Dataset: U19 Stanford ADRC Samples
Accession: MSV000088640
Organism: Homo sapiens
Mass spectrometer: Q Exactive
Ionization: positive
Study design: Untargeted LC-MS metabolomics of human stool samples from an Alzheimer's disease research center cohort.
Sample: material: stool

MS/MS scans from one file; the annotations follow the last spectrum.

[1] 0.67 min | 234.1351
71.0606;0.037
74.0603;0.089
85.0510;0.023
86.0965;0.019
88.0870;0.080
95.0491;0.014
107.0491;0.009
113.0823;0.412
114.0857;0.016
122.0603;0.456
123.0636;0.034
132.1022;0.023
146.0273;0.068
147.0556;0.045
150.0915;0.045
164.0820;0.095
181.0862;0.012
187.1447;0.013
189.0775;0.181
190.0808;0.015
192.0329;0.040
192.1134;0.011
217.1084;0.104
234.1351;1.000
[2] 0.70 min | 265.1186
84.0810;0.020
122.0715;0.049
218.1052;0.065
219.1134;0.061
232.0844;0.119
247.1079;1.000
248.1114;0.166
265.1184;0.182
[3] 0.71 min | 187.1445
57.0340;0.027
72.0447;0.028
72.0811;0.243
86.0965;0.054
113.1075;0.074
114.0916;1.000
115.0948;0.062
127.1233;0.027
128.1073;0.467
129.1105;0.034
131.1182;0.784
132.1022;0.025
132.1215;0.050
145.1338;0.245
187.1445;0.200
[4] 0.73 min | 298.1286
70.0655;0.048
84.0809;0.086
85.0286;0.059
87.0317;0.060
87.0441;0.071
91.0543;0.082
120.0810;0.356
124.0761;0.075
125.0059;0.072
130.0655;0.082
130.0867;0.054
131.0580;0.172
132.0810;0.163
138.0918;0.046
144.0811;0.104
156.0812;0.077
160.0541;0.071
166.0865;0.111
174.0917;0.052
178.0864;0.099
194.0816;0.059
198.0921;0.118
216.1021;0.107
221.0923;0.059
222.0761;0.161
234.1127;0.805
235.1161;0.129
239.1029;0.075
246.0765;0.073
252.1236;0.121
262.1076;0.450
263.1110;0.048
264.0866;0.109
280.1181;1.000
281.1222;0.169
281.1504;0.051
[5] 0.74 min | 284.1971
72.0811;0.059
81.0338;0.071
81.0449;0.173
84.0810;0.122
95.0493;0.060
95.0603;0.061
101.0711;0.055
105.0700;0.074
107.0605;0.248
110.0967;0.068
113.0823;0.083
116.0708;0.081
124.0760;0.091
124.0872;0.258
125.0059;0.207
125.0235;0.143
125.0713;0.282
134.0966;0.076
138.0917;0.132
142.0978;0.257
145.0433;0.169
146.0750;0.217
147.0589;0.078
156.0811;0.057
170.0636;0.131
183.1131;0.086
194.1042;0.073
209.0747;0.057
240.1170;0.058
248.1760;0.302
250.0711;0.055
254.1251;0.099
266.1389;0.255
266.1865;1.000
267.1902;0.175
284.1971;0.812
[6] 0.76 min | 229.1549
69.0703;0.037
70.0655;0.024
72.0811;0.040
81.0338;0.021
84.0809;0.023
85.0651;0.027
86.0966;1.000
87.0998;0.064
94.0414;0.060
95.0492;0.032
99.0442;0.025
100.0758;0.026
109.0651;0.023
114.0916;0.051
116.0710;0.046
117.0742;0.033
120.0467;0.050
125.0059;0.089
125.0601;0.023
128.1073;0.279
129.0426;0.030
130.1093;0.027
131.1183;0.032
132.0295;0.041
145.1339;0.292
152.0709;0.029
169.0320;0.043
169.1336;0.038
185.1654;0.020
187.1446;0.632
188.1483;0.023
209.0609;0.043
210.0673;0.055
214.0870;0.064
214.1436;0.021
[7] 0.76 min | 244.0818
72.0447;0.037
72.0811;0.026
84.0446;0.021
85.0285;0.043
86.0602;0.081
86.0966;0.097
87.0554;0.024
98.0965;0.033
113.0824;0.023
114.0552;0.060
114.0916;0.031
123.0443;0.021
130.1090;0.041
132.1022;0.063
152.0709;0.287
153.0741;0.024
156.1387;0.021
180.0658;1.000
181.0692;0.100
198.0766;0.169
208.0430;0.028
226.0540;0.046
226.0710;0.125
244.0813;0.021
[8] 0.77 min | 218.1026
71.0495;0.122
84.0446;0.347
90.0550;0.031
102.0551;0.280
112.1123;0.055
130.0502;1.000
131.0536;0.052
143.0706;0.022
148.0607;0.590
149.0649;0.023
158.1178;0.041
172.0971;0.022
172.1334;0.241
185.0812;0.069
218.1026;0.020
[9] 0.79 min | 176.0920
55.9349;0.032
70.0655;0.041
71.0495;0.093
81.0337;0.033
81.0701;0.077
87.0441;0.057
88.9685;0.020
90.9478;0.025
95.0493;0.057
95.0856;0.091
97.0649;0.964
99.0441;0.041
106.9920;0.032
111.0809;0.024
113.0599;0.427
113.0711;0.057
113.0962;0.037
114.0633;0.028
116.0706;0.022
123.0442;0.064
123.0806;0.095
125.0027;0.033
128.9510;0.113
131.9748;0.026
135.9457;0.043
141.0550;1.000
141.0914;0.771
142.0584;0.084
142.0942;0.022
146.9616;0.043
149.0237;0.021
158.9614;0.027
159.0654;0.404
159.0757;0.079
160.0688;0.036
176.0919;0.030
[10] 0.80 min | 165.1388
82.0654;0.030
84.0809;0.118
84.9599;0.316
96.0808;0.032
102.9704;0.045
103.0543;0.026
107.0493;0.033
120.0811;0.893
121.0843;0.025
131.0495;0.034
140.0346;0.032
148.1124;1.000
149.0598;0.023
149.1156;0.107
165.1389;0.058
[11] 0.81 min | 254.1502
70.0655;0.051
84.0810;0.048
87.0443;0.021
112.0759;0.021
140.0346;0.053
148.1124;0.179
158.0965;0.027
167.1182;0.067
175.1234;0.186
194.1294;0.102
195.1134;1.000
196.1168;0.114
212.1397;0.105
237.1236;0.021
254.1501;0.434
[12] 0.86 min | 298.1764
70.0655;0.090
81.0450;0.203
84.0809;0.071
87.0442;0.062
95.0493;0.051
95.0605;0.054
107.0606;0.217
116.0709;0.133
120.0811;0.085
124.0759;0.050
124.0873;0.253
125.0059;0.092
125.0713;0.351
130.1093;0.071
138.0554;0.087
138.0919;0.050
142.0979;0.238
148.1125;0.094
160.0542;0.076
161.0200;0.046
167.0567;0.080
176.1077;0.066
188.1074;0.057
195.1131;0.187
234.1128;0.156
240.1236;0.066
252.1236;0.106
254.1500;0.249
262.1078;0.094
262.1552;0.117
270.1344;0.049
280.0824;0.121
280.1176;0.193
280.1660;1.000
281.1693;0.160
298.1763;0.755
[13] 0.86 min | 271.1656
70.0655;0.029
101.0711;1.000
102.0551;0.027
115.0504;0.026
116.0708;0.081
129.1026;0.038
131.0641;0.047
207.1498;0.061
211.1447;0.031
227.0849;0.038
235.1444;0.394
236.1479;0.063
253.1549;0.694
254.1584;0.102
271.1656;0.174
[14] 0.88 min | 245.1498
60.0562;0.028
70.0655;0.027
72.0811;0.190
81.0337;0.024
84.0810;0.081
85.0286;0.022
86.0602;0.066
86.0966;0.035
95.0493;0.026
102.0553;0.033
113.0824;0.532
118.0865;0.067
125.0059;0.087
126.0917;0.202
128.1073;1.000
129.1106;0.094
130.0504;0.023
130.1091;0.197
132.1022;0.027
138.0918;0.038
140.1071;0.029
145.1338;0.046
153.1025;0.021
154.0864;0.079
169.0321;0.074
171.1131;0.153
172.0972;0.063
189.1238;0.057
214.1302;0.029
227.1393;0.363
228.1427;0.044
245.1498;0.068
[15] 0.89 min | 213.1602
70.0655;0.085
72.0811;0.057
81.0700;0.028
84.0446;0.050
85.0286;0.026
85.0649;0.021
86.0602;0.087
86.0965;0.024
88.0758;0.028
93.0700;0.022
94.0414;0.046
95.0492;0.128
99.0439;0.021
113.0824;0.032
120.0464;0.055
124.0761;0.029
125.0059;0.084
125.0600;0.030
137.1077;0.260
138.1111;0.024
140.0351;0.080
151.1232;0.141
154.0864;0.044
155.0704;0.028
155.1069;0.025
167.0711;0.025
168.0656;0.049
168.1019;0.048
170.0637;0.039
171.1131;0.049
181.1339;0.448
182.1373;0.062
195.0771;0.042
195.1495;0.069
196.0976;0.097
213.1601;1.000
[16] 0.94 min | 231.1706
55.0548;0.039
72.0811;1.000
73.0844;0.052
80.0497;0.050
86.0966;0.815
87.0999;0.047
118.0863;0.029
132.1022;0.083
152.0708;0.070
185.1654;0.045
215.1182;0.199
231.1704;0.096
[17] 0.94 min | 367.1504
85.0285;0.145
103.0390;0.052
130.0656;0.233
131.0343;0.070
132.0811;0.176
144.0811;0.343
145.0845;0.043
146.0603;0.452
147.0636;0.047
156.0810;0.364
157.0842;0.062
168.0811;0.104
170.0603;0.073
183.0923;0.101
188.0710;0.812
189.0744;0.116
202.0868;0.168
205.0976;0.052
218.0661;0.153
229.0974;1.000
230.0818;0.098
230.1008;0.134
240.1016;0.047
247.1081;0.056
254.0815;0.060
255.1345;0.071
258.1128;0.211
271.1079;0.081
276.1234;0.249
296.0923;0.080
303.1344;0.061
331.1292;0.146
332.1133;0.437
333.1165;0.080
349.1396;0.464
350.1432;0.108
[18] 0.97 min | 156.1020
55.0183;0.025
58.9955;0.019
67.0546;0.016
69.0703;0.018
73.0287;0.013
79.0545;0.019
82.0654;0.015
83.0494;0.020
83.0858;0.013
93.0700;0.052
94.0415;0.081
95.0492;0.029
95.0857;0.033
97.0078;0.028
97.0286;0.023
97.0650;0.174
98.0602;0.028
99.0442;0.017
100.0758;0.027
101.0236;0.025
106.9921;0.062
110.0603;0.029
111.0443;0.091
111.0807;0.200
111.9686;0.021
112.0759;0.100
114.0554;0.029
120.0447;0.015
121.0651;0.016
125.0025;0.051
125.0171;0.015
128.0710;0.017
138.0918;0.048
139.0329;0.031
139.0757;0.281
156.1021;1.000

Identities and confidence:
1 (234.1351): Likely formula C11H15N5O ([M+H]+, ion C11H16N5O+). Class: Phenols.
Candidates for C11H15N5O [M+H]+, with the chance of each: CN(C)C1=NC(c2ccc(O)cc2)N=C(N)N1 21% | CCN=C1NC(N)=NC(c2ccc(O)cc2)N1 11% | something else 68%
Annotated peaks: m/z 234.1351 C11H16N5O+ precursor | m/z 217.1084 C11H13N4O+ | m/z 189.0775 C9H9N4O+ | m/z 164.0820 C8H10N3O+ | m/z 150.0915 C9H12NO+ | m/z 147.0556 C8H7N2O+ | m/z 122.0603 C7H8NO+ | m/z 113.0823 C4H9N4+ | m/z 88.0870 C3H10N3+ | m/z 86.0965 C5H12N+ | m/z 74.0603 C3H8NO+ | m/z 71.0606 C3H7N2+
2 (265.1186): Likely formula C13H16N2O4 ([M+H]+, ion C13H17N2O4+).
Candidates for C13H16N2O4 [M+H]+, with the chance of each: COc1cc2c(cc1O)NC(O)C1CCCN1C2=O 19% | Cc1c(CO)c2c(n1C)C(=O)C=C(NCCO)C2=O 5% | something else 76%
Annotated peaks: m/z 265.1184 C13H17N2O4+ precursor | m/z 247.1079 C13H15N2O3+ | m/z 232.0844 C12H12N2O3+• | m/z 219.1134 C12H15N2O2+
3 (187.1445): Ion formula C9H19N2O2+; adduct and structure open. Class: Carboxylic acids and derivatives.
Annotated peaks: m/z 187.1445 C9H19N2O2+ precursor | m/z 145.1338 C7H17N2O+ | m/z 131.1182 C6H15N2O+ | m/z 128.1073 C7H14NO+ | m/z 114.0916 C6H12NO+ | m/z 113.1075 C6H13N2+ | m/z 86.0965 C5H12N+ | m/z 72.0811 C4H10N+
4 (298.1286): Likely formula C14H19NO6 ([M+H]+, ion C14H20NO6+). Class: Carboxylic acids and derivatives.
Candidates for C14H19NO6 [M+H]+, with the chance of each: O=C(O)C(Cc1ccccc1)NCC1(O)OCC(O)C1O 24% | O=C(O)C(Cc1ccccc1)NCC(=O)C(O)C(O)CO 19% | something else 57%
Annotated peaks: m/z 280.1181 C14H18NO5+ | m/z 264.0866 C13H14NO5+ | m/z 262.1076 C14H16NO4+ | m/z 252.1236 C13H18NO4+ | m/z 246.0765 C13H12NO4+ | m/z 234.1127 C13H16NO3+ | m/z 222.0761 C11H12NO4+ | m/z 216.1021 C13H14NO2+ | m/z 198.0921 C13H12NO+ | m/z 194.0816 C10H12NO3+ | m/z 178.0864 C10H12NO2+ | m/z 174.0917 C11H12NO+ | m/z 166.0865 C9H12NO2+ | m/z 156.0812 C11H10N+ | m/z 144.0811 C10H10N+ | m/z 138.0918 C8H12NO+ | m/z 132.0810 C9H10N+ | m/z 130.0867 C6H12NO2+ | m/z 130.0655 C9H8N+ | m/z 124.0761 C7H10NO+ | m/z 120.0810 C8H10N+ | m/z 91.0543 C7H7+ | m/z 87.0441 C4H7O2+ | m/z 85.0286 C4H5O2+ | m/z 84.0809 C5H10N+ | m/z 70.0655 C4H8N+
5 (284.1971): Best ion formula, uncertain: C14H26N3O3+.
Candidates for C14H25N3O3 [M+H]+, with the chance of each: CCC(O)CCCCC(=O)NC(CO)Cc1cnc[nH]1 (in silico) 10% | O=C(CCCCCCCO)NC(CO)Cc1cnc[nH]1 (in silico) 5% | something else 85%
Annotated peaks: m/z 284.1971 C14H26N3O3+ precursor | m/z 266.1865 C14H24N3O2+ | m/z 248.1760 C14H22N3O+ | m/z 183.1131 C9H15N2O2+ | m/z 156.0811 C11H10N+ | m/z 142.0978 C6H12N3O+ | m/z 138.0917 C8H12NO+ | m/z 134.0966 C9H12N+ | m/z 125.0713 C6H9N2O+ | m/z 125.0235 C6H5O3+ | m/z 124.0872 C6H10N3+ | m/z 124.0760 C7H10NO+ | m/z 116.0708 C5H10NO2+ | m/z 110.0967 C7H12N+ | m/z 107.0605 C6H7N2+ | m/z 105.0700 C8H9+ | m/z 101.0711 C4H9N2O+ | m/z 95.0603 C5H7N2+ | m/z 95.0493 C6H7O+ | m/z 84.0810 C5H10N+ | m/z 81.0449 C4H5N2+ | m/z 81.0338 C5H5O+ | m/z 72.0811 C4H10N+
6 (229.1549): Likely formula C11H20N2O3 ([M+H]+, ion C11H21N2O3+). Class: Carboxylic acids and derivatives.
Annotated peaks: m/z 187.1446 C9H19N2O2+ | m/z 145.1339 C7H17N2O+ | m/z 128.1073 C7H14NO+ | m/z 116.0710 C5H10NO2+ | m/z 114.0916 C6H12NO+ | m/z 86.0966 C5H12N+
7 (244.0818): Likely formula C10H13NO6 ([M+H]+, ion C10H14NO6+). Class: Carboxylic acids and derivatives.
Candidates for C10H13NO6 [M+H]+, with the chance of each: 2-(2,6-dioxopiperidin-1-yl)pentanedioic acid, O=C(O)CCC(C(=O)O)N1C(=O)CCCC1=O 9% | Cc1cc(O)n(C(CCC(=O)O)C(=O)O)c1O (in silico) 4% | something else 87%
Annotated peaks: m/z 244.0813 C10H14NO6+ precursor | m/z 226.0710 C10H12NO5+ | m/z 198.0766 C9H12NO4+ | m/z 180.0658 C9H10NO3+ | m/z 152.0709 C8H10NO2+ | m/z 114.0552 C5H8NO2+ | m/z 86.0602 C4H8NO+ | m/z 85.0285 C4H5O2+
8 (218.1026): Likely formula C9H15NO5 ([M+H]+, ion C9H16NO5+). Class: Carboxylic acids and derivatives.
Candidates for C9H15NO5 [M+H]+, with the chance of each: 2-(butanoylamino)pentanedioic acid, CCCC(=O)NC(CCC(=O)O)C(=O)O 43% | something else 57%
Annotated peaks: m/z 218.1026 C9H16NO5+ precursor | m/z 148.0607 C5H10NO4+ | m/z 130.0502 C5H8NO3+ | m/z 112.1123 C7H14N+ | m/z 102.0551 C4H8NO2+ | m/z 84.0446 C4H6NO+ | m/z 71.0495 C4H7O+
9 (176.0920): Ion formula C7H14NO4+; adduct and structure open.
Annotated peaks: m/z 176.0919 C7H14NO4+ precursor | m/z 159.0654 C7H11O4+ | m/z 141.0550 C7H9O3+ | m/z 123.0442 C7H7O2+ | m/z 113.0599 C6H9O2+ | m/z 99.0441 C5H7O2+ | m/z 97.0649 C6H9O+ | m/z 95.0493 C6H7O+ | m/z 87.0441 C4H7O2+ | m/z 81.0701 C6H9+ | m/z 71.0495 C4H7O+
10 (165.1388): Ion formula C10H17N2+; adduct and structure open.
Candidates for C10H16N2 [M+H]+, with the chance of each: 2-(1-methylpyrrol-2-yl)piperidine, Cn1cccc1C1CCCCN1 14% | something else 86%
Annotated peaks: m/z 165.1389 C10H17N2+ precursor | m/z 148.1124 C10H14N+ | m/z 120.0811 C8H10N+ | m/z 84.0809 C5H10N+
11 (254.1502): Ion formula C12H20N3O3+; adduct and structure open. Class: Carboxylic acids and derivatives.
Annotated peaks: m/z 254.1501 C12H20N3O3+ precursor | m/z 212.1397 C10H18N3O2+ | m/z 195.1134 C10H15N2O2+ | m/z 194.1294 C10H16N3O+ | m/z 175.1234 C11H15N2+ | m/z 167.1182 C9H15N2O+ | m/z 148.1124 C10H14N+ | m/z 140.0346 C6H6NO3+ | m/z 84.0810 C5H10N+ | m/z 70.0655 C4H8N+
12 (298.1764): Likely formula C14H23N3O4 ([M+H]+, ion C14H24N3O4+). Class: Fatty Acyls.
Candidates for C14H23N3O4 [M+H]+, with the chance of each: O=C(O)CCCCCCC(=O)NC(CO)Cc1cnc[nH]1 (in silico) 20% | something else 80%
Annotated peaks: m/z 298.1763 C14H24N3O4+ precursor | m/z 280.1660 C14H22N3O3+ | m/z 262.1552 C14H20N3O2+ | m/z 254.1500 C12H20N3O3+ | m/z 252.1236 C13H18NO4+ | m/z 240.1236 C12H18NO4+ | m/z 234.1128 C13H16NO3+ | m/z 195.1131 C10H15N2O2+ | m/z 188.1074 C12H14NO+ | m/z 176.1077 C11H14NO+ | m/z 148.1125 C10H14N+ | m/z 142.0979 C6H12N3O+ | m/z 138.0919 C8H12NO+ | m/z 138.0554 C7H8NO2+ | m/z 125.0713 C6H9N2O+ | m/z 124.0873 C6H10N3+ | m/z 124.0759 C7H10NO+ | m/z 120.0811 C8H10N+ | m/z 116.0709 C5H10NO2+ | m/z 107.0606 C6H7N2+ | m/z 95.0605 C5H7N2+ | m/z 95.0493 C6H7O+ | m/z 87.0442 C4H7O2+ | m/z 84.0809 C5H10N+ | m/z 81.0450 C4H5N2+ | m/z 70.0655 C4H8N+
13 (271.1656): Likely formula C13H22N2O4 ([M+H]+, ion C13H23N2O4+).
Annotated peaks: m/z 271.1656 C13H23N2O4+ precursor | m/z 253.1549 C13H21N2O3+ | m/z 235.1444 C13H19N2O2+ | m/z 207.1498 C12H19N2O+ | m/z 116.0708 C5H10NO2+ | m/z 101.0711 C4H9N2O+
14 (245.1498): Likely formula C11H20N2O4 ([M+H]+, ion C11H21N2O4+). Class: Carboxylic acids and derivatives.
Candidates for C11H20N2O4 [M+H]+, with the chance of each: CCC(=O)NCCCCNC(=O)CCC(=O)O (in silico) 15% | CC(=O)NCCCCCNC(=O)CCC(=O)O (in silico) 4% | something else 81%
Annotated peaks: m/z 245.1498 C11H21N2O4+ precursor | m/z 227.1393 C11H19N2O3+ | m/z 189.1238 C8H17N2O3+ | m/z 172.0972 C8H14NO3+ | m/z 171.1131 C8H15N2O2+ | m/z 154.0864 C8H12NO2+ | m/z 145.1338 C7H17N2O+ | m/z 128.1073 C7H14NO+ | m/z 126.0917 C7H12NO+ | m/z 118.0865 C5H12NO2+ | m/z 86.0602 C4H8NO+ | m/z 84.0810 C5H10N+ | m/z 72.0811 C4H10N+
15 (213.1602): Ion formula C11H21N2O2+; adduct and structure open.
Annotated peaks: m/z 213.1601 C11H21N2O2+ precursor | m/z 195.1495 C11H19N2O+ | m/z 181.1339 C10H17N2O+ | m/z 171.1131 C8H15N2O2+ | m/z 168.1019 C9H14NO2+ | m/z 155.1069 C9H15O2+ | m/z 154.0864 C8H12NO2+ | m/z 151.1232 C9H15N2+ | m/z 137.1077 C8H13N2+ | m/z 125.0600 C7H9O2+ | m/z 124.0761 C7H10NO+ | m/z 99.0439 C5H7O2+ | m/z 95.0492 C6H7O+ | m/z 94.0414 C6H6O+• | m/z 93.0700 C7H9+ | m/z 88.0758 C4H10NO+ | m/z 86.0965 C5H12N+ | m/z 86.0602 C4H8NO+ | m/z 85.0649 C5H9O+ | m/z 85.0286 C4H5O2+ | m/z 84.0446 C4H6NO+ | m/z 81.0700 C6H9+ | m/z 72.0811 C4H10N+ | m/z 70.0655 C4H8N+
16 (231.1706): Formula C11H22N2O3, ion [M+H]+. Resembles ValylIsoleucine (CCC(C)C(NC(=O)C(N)C(C)C)C(=O)O) but not peak for peak; possibly an isomer. Class: Organic acids and derivatives / Carboxylic acids and derivatives.
Annotated peaks: m/z 231.1704 C11H23N2O3+ precursor | m/z 185.1654 C10H21N2O+ | m/z 132.1022 C6H14NO2+ | m/z 86.0966 C5H12N+ | m/z 72.0811 C4H10N+ | m/z 55.0548 C4H7+
17 (367.1504): Formula C17H22N2O7, ion [M+H]+. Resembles 1-beta-D-Glucopyranosyl-L-tryptophan (c12ccccc1c(CC(N)C(=O)O)cn2C1OC(CO)C(O)C(O)C1O) but not peak for peak; possibly an isomer. Class: Nucleosides, nucleotides, and analogues > Nucleoside and nucleotide analogues.
Annotated peaks: m/z 332.1133 C17H18NO6+ | m/z 303.1344 C16H19N2O4+ | m/z 276.1234 C15H18NO4+ | m/z 258.1128 C15H16NO3+ | m/z 240.1016 C15H14NO2+ | m/z 230.0818 C13H12NO3+ | m/z 229.0974 C13H13N2O2+ | m/z 218.0661 C8H12NO6+ | m/z 202.0868 C12H12NO2+ | m/z 188.0710 C11H10NO2+ | m/z 183.0923 C12H11N2+ | m/z 170.0603 C11H8NO+ | m/z 168.0811 C12H10N+ | m/z 156.0810 C11H10N+ | m/z 146.0603 C9H8NO+ | m/z 144.0811 C10H10N+ | m/z 132.0811 C9H10N+ | m/z 130.0656 C9H8N+ | m/z 85.0285 C4H5O2+
18 (156.1020): Ion formula C8H14NO2+; adduct and structure open.
Annotated peaks: m/z 156.1021 C8H14NO2+ precursor | m/z 139.0757 C8H11O2+ | m/z 138.0918 C8H12NO+ | m/z 128.0710 C6H10NO2+ | m/z 121.0651 C8H9O+ | m/z 114.0554 C5H8NO2+ | m/z 112.0759 C6H10NO+ | m/z 111.0807 C7H11O+ | m/z 111.0443 C6H7O2+ | m/z 110.0603 C6H8NO+ | m/z 100.0758 C5H10NO+ | m/z 99.0442 C5H7O2+ | m/z 98.0602 C5H8NO+ | m/z 97.0650 C6H9O+ | m/z 97.0286 C5H5O2+ | m/z 95.0857 C7H11+ | m/z 95.0492 C6H7O+ | m/z 94.0415 C6H6O+• | m/z 93.0700 C7H9+ | m/z 83.0858 C6H11+ | m/z 83.0494 C5H7O+ | m/z 82.0654 C5H8N+ | m/z 79.0545 C6H7+ | m/z 73.0287 C3H5O2+ | m/z 69.0703 C5H9+ | m/z 67.0546 C5H7+ | m/z 55.0183 C3H3O+
